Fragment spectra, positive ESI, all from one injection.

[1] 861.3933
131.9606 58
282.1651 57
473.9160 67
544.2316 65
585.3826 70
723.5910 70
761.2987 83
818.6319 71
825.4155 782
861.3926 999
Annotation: No confident match or formula. Eluted at 21.7 min.

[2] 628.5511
327.2527 45 C19H35O4+
355.2846 584 C21H39O4+
371.1014 27
383.3153 486 C23H43O4+
411.3470 230 C25H47O4+
439.3792 47 C27H51O4+ (loss of C10H23NO2)
467.4101 196 C29H55O4+ (loss of C8H19NO2)
523.4720 306 C33H63O4+ (loss of C4H11NO2)
628.5588 999 C37H74NO6+ (precursor)
Annotation: triacylglycerol; TG 34:0; C37H70O6; [M+NH4]+. Eluted at 20.0 min.

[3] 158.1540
57.0707 33 C4H9+ (loss of C5H11NO)
58.0661 10 C3H8N+ (loss of C6H12O)
71.0020 18
71.0054 120
87.0560 9
98.0968 17 C6H12N+ (loss of C3H8O)
99.0449 9
102.0919 237 C5H12NO+ (loss of C4H8)
140.1069 14
158.1541 999 C9H20NO+ (precursor)
Annotation: Likely formula C9H19NO ([M+H]+, ion C9H20NO+). Confidence 0.90. Eluted at 21.3 min.

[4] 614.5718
313.2741 205 C19H37O3+
327.2897 72 C20H39O3+
341.3055 208 C21H41O3+
415.2521 37
579.5349 999 C37H71O4+ (loss of H2O + NH3)
614.5706 22 C37H76NO5+ (precursor)
Annotation: Lipid: DG 34:0 (C37H72O5, [M+NH4]+). Eluted at 20.3 min.

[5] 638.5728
71.0936 263
71.0978 671
120.1460 84
229.9219 86
237.8082 78
339.2896 854 C21H39O3+
423.3578 93
603.5378 999 C39H71O4+ (loss of H2O + NH3)
Annotation: DG 18:1_18:1, C39H72O5, [M+NH4]+; diacylglycerol by its class-specific fragments. Eluted at 19.9 min.

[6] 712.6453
411.3466 59 C25H47O4+
439.3782 447 C27H51O4+
467.4100 468 C29H55O4+
495.4411 623 C31H59O4+
523.4722 129 C33H63O4+ (loss of C10H23NO2)
551.5068 14
712.6448 999 C43H86NO6+ (precursor)
Annotation: Lipid: TG 40:0 (C43H82O6, [M+NH4]+). Eluted at 21.6 min.

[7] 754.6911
141.1162 53
316.9797 61
468.6674 63
481.4233 167
495.4400 309 C31H59O4+
509.4580 304 C32H61O4+
523.4711 75 C33H63O4+
537.4858 215
723.4833 101
754.6954 999 C46H92NO6+ (precursor)
Annotation: Lipid: TG 43:0 (C46H88O6, [M+NH4]+). Eluted at 22.1 min.

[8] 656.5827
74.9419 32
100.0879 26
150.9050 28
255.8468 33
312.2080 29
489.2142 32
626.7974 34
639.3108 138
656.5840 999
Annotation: Unassigned. Eluted at 20.0 min.

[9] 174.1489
70.9984 362
71.0028 120
72.0816 339 C4H10N+ (loss of C5H10O2)
98.0973 73 C6H12N+ (loss of C3H8O2)
114.0918 999 C6H12NO+ (loss of C3H8O)
116.1076 54 C6H14NO+ (loss of C3H6O)
132.1024 201 C6H14NO2+ (loss of C3H6)
139.0762 50
156.1387 55 C9H18NO+ (loss of H2O)
174.1494 167 C9H20NO2+ (precursor)
Annotation: Likely formula C9H19NO2 ([M+H]+, ion C9H20NO2+). Confidence 0.95. Eluted at 21.8 min.
Candidates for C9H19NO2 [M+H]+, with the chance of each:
  CC(=O)CC(C)NC(C)(C)CO (in silico), p=0.14
  other, p=0.86

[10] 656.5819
355.2867 62
383.3156 711 C23H43O4+
411.3463 124 C25H47O4+
439.3800 280 C27H51O4+
467.4135 33
495.4423 74 C31H59O4+ (loss of C8H19NO2)
523.4769 74 C36H61NO+•
551.5026 282 C35H67O4+ (loss of C4H11NO2)
639.3107 75
656.5834 999 C39H78NO6+ (precursor)
Annotation: triacylglycerol; TG 36:0; C39H74O6; [M+NH4]+. Eluted at 20.6 min.

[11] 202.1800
69.0775 50
86.0976 60
100.1127 84 C6H14N+ (loss of C5H10O2)
102.0918 451 C5H12NO+ (loss of C6H12O)
118.9432 48
141.9589 81
159.9696 55
185.1174 67
188.9191 51
202.1802 999 C11H24NO2+ (precursor)
Annotation: The ion is C11H24NO2+. Confidence 0.99. Eluted at 20.6 min.
Candidates, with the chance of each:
  Cyclohexyl isovalerate, CC(C)CC(=O)OC1CCCCC1 as [M+NH4]+, p=0.18
  4-Hydroxy-1-(2-hydroxyethyl)-2,2,6,6-tetramethylpiperidine, CC1(C)CC(O)CC(C)(C)N1CCO as [M+H]+, p=0.04
  2-Hexenyl 2-methylbutyrate, CCCC=CCOC(=O)C(C)CC as [M+NH4]+, p=0.03
  other, p=0.75

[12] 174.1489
72.0817 292 C4H10N+ (loss of C5H10O2)
98.0975 50 C6H12N+ (loss of C3H8O2)
114.0917 999 C6H12NO+ (loss of C3H8O)
116.1075 74 C6H14NO+ (loss of C3H6O)
130.9799 42
132.1024 224 C6H14NO2+ (loss of C3H6)
139.0755 65
156.1145 45
156.1376 46 C9H18NO+ (loss of H2O)
174.1495 212 C9H20NO2+ (precursor)
Annotation: Likely formula C9H19NO2 ([M+H]+, ion C9H20NO2+). Confidence 0.98. Eluted at 21.0 min.
Candidates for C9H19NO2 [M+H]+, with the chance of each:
  CC(=O)CC(C)NC(C)(C)CO (in silico), p=0.14
  other, p=0.86

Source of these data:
MS platform: Q Exactive
Material: lipid standard mix
Run type: standard
Study: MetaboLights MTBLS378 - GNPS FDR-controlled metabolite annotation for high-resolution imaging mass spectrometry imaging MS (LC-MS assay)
